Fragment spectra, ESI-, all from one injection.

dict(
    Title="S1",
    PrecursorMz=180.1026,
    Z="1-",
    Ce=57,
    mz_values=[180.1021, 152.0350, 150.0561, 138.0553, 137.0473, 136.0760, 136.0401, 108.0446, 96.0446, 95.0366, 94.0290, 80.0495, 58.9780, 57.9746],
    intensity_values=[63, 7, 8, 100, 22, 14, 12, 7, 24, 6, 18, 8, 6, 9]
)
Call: Ion C10H14NO2-, likely [M-H]- of C10H15NO2; structure open. tR 25 s.
Assigned peaks: 80.0495 C5H6N-; 94.0290 C5H4NO- loss of C5H10O; 96.0446 C5H6NO- loss of C5H8O; 108.0446 C6H6NO- loss of C4H8O; 136.0401 C7H6NO2- loss of C3H8; 136.0760 C8H10NO- loss of C2H4O; 138.0553 C7H8NO2- loss of C3H6; 150.0561 C8H8NO2- loss of C2H6; 180.1021 C10H14NO2- precursor

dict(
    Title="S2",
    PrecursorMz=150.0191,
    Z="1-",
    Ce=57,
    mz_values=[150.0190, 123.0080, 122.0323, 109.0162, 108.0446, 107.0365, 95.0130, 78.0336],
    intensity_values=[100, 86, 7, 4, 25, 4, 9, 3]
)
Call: Ion formula probably C7H4NO3-. tR 25 s.
Assigned peaks: 95.0130 C5H3O2- loss of C2HNO; 150.0190 C7H4NO3- precursor
Chance of each structure for C7H5NO3 [M-H]-: N-(3,6-dioxocyclohexa-1,4-dien-1-yl)formamide, O=CNC1=CC(=O)C=CC1=O (7%); 1,3-benzoxazole-4,7-diol, Oc1ccc(O)c2ocnc12 (6%); O=CNC1=CC(=O)C(=O)C=C1 (in silico) (5%); 1,3-benzoxazole-6,7-diol, Oc1ccc2ncoc2c1O (3%); none of these (79%)

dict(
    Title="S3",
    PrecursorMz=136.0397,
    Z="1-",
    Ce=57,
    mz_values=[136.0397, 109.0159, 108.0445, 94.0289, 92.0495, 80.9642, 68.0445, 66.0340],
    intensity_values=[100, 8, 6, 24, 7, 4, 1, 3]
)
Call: Ion C7H6NO2-, likely [M-H]- of C7H7NO2; structure open. tR 26 s.
Assigned peaks: 66.0340 C4H4N- loss of C3H2O2; 92.0495 C6H6N- loss of CO2; 94.0289 C5H4NO- loss of C2H2O; 108.0445 C6H6NO- loss of CO; 136.0397 C7H6NO2- precursor

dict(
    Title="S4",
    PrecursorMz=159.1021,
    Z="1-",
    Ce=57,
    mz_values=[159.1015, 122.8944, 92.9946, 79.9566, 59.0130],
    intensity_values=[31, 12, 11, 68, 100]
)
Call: The ion is C8H15O3-. tR 30 s.
Assigned peaks: 59.0130 C2H3O2-; 159.1015 C8H15O3- precursor
Chance of each structure for C8H16O3 [M-H]-: 3-Hydroxyoctanoic acid, CCCCCC(O)CC(=O)O (35%); none of these (65%)

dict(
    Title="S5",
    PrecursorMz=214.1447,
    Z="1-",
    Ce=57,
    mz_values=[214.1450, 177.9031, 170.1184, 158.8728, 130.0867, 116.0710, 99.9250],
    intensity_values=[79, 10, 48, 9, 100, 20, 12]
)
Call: Ion C11H20NO3-, likely [M-H]- of C11H21NO3; structure open. tR 30 s.
Assigned peaks: 116.0710 C5H10NO2- loss of C6H10O; 130.0867 C6H12NO2- loss of C5H8O; 170.1184 C9H16NO2- loss of C2H4O; 214.1450 C11H20NO3- precursor

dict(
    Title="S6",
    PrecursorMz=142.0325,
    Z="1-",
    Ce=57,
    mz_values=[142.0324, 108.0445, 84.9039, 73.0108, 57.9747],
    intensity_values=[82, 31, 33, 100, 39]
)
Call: The ion is C6H8NOS-. tR 37 s.
Assigned peaks: 57.9747 CNS- loss of C5H8O; 73.0108 C3H5S- loss of C3H3NO; 108.0445 C6H6NO- loss of H2S; 142.0324 C6H8NOS- precursor

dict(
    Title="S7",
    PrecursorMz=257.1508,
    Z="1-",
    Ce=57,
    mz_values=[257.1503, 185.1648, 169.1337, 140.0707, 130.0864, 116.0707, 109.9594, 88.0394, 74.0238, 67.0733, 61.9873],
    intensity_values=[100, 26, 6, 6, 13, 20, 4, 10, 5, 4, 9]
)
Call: The ion is C12H21N2O4-. tR 37 s.
Assigned peaks: 74.0238 C2H4NO2-; 88.0394 C3H6NO2-; 116.0707 C5H10NO2-; 130.0864 C6H12NO2-; 140.0707 C7H10NO2-; 169.1337 C9H17N2O- loss of C3H4O3; 185.1648 C10H21N2O- loss of C2O3; 257.1503 C12H21N2O4- precursor

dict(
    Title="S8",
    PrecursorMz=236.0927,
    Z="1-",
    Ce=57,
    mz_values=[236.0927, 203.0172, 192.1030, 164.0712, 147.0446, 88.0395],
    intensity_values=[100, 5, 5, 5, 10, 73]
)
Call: Ion C12H14NO4-, likely [M-H]- of C12H15NO4; structure open. tR 48 s.
Assigned peaks: 88.0395 C3H6NO2-; 147.0446 C9H7O2- loss of C3H7NO2; 164.0712 C9H10NO2- loss of C3H4O2; 192.1030 C11H14NO2- loss of CO2; 236.0927 C12H14NO4- precursor
Chance of each structure for C12H15NO4 [M-H]-: 1-carboxyethylphenylalanine, CC(NC(Cc1ccccc1)C(=O)O)C(=O)O (13%); 2-[(2-methoxyacetyl)amino]-3-phenylpropanoic acid, COCC(=O)NC(Cc1ccccc1)C(=O)O (4%); none of these (83%)

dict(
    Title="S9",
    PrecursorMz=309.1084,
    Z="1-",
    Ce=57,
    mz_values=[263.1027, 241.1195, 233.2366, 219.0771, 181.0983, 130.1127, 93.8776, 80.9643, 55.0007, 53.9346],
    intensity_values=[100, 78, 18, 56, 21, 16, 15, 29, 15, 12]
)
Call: The ion is C14H17N2O6-. tR 54 s.
Assigned peaks: 181.0983 C9H13N2O2-; 219.0771 C11H11N2O3- loss of C3H6O3; 263.1027 C13H15N2O4- loss of CH2O2

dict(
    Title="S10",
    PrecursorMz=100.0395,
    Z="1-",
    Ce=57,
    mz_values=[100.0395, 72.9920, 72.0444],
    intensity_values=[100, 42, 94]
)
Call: The ion is C4H6NO2-. May be an in-source fragment. tR 57 s.
Assigned peaks: 72.0444 C3H6NO- loss of CO; 100.0395 C4H6NO2- precursor

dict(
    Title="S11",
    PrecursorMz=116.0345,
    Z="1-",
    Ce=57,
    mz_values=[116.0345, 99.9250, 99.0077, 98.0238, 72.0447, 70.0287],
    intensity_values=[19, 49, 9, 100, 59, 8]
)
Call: The ion is C4H6NO3-. tR 58 s.
Assigned peaks: 70.0287 C3H4NO- loss of CH2O2; 72.0447 C3H6NO- loss of CO2; 98.0238 C4H4NO2- loss of H2O; 99.0077 C4H3O3- loss of NH3; 116.0345 C4H6NO3- precursor

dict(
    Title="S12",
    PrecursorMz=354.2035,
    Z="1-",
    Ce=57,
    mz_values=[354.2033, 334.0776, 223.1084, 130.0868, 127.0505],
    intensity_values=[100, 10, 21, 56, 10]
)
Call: The ion is C17H28N3O5-. tR 59 s.
Assigned peaks: 127.0505 C5H7N2O2-; 130.0868 C6H12NO2-; 223.1084 C11H15N2O3-; 354.2033 C17H28N3O5- precursor

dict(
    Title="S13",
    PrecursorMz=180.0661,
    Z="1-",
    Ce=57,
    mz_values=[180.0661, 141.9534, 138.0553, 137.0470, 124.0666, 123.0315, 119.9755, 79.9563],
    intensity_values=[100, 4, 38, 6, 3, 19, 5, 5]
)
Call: Ion C9H10NO3-, likely [M-H]- of C9H11NO3; structure open. tR 67 s.
Assigned peaks: 138.0553 C7H8NO2- loss of C2H2O; 180.0661 C9H10NO3- precursor

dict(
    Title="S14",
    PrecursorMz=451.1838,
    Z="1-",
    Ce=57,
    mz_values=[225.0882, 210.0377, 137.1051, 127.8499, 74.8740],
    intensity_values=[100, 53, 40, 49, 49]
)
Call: The ion is C20H27N4O8-. Class: Carboxylic acids and derivatives. Another ion of the same compound would help confirm this. tR 83 s.

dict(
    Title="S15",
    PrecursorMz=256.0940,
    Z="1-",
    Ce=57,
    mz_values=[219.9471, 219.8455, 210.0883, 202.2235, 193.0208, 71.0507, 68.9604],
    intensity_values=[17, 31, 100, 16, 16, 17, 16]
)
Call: The ion is C10H14N3O5-. Another ion of the same compound would help confirm this. tR 88 s.
Assigned peaks: 71.0507 C4H7O-; 210.0883 C9H12N3O3- loss of CH2O2

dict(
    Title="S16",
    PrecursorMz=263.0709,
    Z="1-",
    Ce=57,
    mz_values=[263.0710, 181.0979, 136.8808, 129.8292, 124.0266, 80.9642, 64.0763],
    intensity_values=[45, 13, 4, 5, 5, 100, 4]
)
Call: Ion C9H15N2O5S-, likely [M-H]- of C9H16N2O5S; structure open. Class: Carboxylic acids and derivatives. tR 92 s.
Assigned peaks: 80.9642 HO3S-; 181.0979 C9H13N2O2- loss of H2O3S; 263.0710 C9H15N2O5S- precursor

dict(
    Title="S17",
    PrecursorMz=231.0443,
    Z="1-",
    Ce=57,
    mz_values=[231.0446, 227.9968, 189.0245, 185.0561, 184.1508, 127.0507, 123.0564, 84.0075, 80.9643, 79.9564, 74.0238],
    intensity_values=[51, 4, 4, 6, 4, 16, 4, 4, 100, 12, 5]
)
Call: Ion C8H11N2O4S-, likely [M-H]- of C8H12N2O4S; structure open. tR 114 s.
Assigned peaks: 74.0238 C2H4NO2-; 80.9643 HO3S-; 84.0075 C3H2NO2-; 123.0564 C6H7N2O-; 127.0507 C5H7N2O2-; 185.0561 C7H9N2O4- loss of CH2S; 231.0446 C8H11N2O4S- precursor

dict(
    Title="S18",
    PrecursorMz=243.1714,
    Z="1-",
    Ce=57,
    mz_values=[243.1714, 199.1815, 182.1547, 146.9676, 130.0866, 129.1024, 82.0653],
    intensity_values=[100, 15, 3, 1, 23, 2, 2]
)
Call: The ion is C12H23N2O3-. tR 120 s.
Assigned peaks: 82.0653 C5H8N-; 129.1024 C6H13N2O-; 130.0866 C6H12NO2-; 182.1547 C11H20NO- loss of CH3NO2; 199.1815 C11H23N2O- loss of CO2; 243.1714 C12H23N2O3- precursor

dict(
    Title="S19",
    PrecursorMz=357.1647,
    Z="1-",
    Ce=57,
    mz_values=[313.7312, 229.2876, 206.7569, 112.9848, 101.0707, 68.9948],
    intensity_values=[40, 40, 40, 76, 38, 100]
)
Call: The ion is C14H24F3N2O5-. Another ion of the same compound would help confirm this. tR 121 s.
Assigned peaks: 68.9948 CF3-; 101.0707 C4H9N2O-; 112.9848 C2F3O2-

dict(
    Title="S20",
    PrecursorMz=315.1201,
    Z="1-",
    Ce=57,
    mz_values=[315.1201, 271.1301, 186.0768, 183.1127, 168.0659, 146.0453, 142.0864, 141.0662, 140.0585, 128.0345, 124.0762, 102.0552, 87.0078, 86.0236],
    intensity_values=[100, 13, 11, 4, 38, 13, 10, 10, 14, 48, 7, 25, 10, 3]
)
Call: The ion is C13H19N2O7-. Class: Carboxylic acids and derivatives. tR 123 s.
Assigned peaks: 86.0236 C3H4NO2-; 87.0078 C3H3O3-; 102.0552 C4H8NO2-; 124.0762 C7H10NO-; 128.0345 C5H6NO3-; 141.0662 C6H9N2O2-; 142.0864 C7H12NO2-; 146.0453 C5H8NO4-; 168.0659 C8H10NO3-; 183.1127 C9H15N2O2-; 186.0768 C8H12NO4-; 271.1301 C12H19N2O5- loss of CO2; 315.1201 C13H19N2O7- precursor

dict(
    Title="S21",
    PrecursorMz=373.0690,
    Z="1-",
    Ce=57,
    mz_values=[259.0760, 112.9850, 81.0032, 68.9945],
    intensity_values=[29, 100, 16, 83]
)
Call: The ion is C12H16F3N2O6S-. Another ion of the same compound would help confirm this. tR 125 s.
Assigned peaks: 68.9945 CF3-

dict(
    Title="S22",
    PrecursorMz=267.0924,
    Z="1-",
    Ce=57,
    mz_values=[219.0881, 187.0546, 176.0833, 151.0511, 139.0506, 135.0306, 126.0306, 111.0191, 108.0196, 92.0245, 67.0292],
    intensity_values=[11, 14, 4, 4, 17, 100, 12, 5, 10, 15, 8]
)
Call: Ion formula probably C11H15N4O2S-. tR 125 s.
Assigned peaks: 67.0292 C3H3N2-; 92.0245 C4H2N3-; 108.0196 C4H2N3O-; 111.0191 C4H3N2O2-; 126.0306 C4H4N3O2-; 135.0306 C5H3N4O-; 139.0506 C6H7N2O2-; 187.0546 C7H11N2O2S- loss of C4H4N2; 219.0881 C10H11N4O2- loss of CH4S
Chance of each structure for C11H16N4O2S [M-H]-: CSCCC1NC(=O)C(Cc2cnc[nH]2)NC1=O (in silico) (14%); none of these (86%)

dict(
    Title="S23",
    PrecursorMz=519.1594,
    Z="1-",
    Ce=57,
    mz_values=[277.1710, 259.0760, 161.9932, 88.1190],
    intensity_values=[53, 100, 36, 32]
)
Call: The ion is C20H31N4O8S2-. Another ion of the same compound would help confirm this. tR 126 s.

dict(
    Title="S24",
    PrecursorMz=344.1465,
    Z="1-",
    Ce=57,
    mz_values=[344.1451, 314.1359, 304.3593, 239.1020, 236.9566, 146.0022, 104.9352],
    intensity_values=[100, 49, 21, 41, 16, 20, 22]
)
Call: The ion is C14H22N3O7-. Another ion of the same compound would help confirm this. tR 130 s.
Assigned peaks: 239.1020 C11H15N2O4-; 314.1359 C13H20N3O6- loss of CH2O; 344.1451 C14H22N3O7- precursor

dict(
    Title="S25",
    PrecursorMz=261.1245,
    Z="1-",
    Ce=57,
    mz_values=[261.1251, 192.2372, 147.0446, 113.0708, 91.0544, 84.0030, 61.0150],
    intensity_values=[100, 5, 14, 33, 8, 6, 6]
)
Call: The ion is C14H17N2O3-. tR 140 s.
Assigned peaks: 91.0544 C7H7-; 113.0708 C5H9N2O-; 147.0446 C9H7O2-; 261.1251 C14H17N2O3- precursor

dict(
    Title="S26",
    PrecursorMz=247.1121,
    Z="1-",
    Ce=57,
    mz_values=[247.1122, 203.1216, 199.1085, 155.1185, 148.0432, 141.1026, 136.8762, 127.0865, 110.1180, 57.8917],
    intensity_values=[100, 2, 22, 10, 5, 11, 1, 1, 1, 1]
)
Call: The ion is C10H19N2O3S-. tR 143 s.
Assigned peaks: 127.0865 C6H11N2O-; 141.1026 C7H13N2O-; 148.0432 C5H10NO2S- loss of C5H9NO; 155.1185 C8H15N2O- loss of C2H4O2S; 199.1085 C9H15N2O3- loss of CH4S; 203.1216 C9H19N2OS- loss of CO2; 247.1122 C10H19N2O3S- precursor

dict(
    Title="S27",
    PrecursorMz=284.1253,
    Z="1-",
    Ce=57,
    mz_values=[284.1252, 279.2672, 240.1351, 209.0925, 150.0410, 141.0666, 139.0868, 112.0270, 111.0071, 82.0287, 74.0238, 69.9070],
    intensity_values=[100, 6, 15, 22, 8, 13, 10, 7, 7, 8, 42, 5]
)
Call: Ion C12H18N3O5-, likely [M-H]- of C12H19N3O5; structure open. tR 144 s.
Assigned peaks: 74.0238 C2H4NO2-; 82.0287 C4H4NO-; 111.0071 C5H3O3-; 139.0868 C7H11N2O-; 141.0666 C6H9N2O2-; 150.0410 C4H8NO5-; 209.0925 C10H13N2O3- loss of C2H5NO2; 240.1351 C11H18N3O3- loss of CO2; 284.1252 C12H18N3O5- precursor
Chance of each structure for C12H19N3O5 [M-H]-: CC(C)C(NC(=O)C1CCC(=O)N1)C(=O)NCC(=O)O (in silico) (20%); none of these (80%)

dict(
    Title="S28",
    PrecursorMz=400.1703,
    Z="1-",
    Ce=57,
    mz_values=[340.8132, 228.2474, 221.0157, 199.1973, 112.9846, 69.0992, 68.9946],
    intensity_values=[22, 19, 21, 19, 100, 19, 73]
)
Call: Ion C15H25F3N3O6-, likely [M+CF3COO]- of C13H25N3O4; structure open. Class: Polypeptides. Another ion of the same compound would help confirm this. tR 145 s.
Assigned peaks: 68.9946 CF3-; 112.9846 C2F3O2-

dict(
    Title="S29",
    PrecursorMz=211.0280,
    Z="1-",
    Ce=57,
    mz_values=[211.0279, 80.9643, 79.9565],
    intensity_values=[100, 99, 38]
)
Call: Ion C6H11O6S-, likely [M-H]- of C6H12O6S; structure open. tR 146 s.
Assigned peaks: 80.9643 HO3S-; 211.0279 C6H11O6S- precursor

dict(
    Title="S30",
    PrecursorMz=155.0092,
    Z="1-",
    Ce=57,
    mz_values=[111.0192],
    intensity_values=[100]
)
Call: Ion C5H3N2O4-, likely [M-H]- of C5H4N2O4; structure open. tR 147 s.
Assigned peaks: 111.0192 C4H3N2O2- loss of CO2
Chance of each structure for C5H4N2O4 [M-H]-: Orotic acid, O=C(O)c1cc(O)nc(O)n1 (16%); none of these (84%)

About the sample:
Instrument: Thermo Q Exactive HF hybrid Orbitrap
This injection: treatment: DextrorphanDtartrate; medium: Brain Heart Infusion; run type: medium control; material: bacterial growth medium; dose: 20 µM
Title: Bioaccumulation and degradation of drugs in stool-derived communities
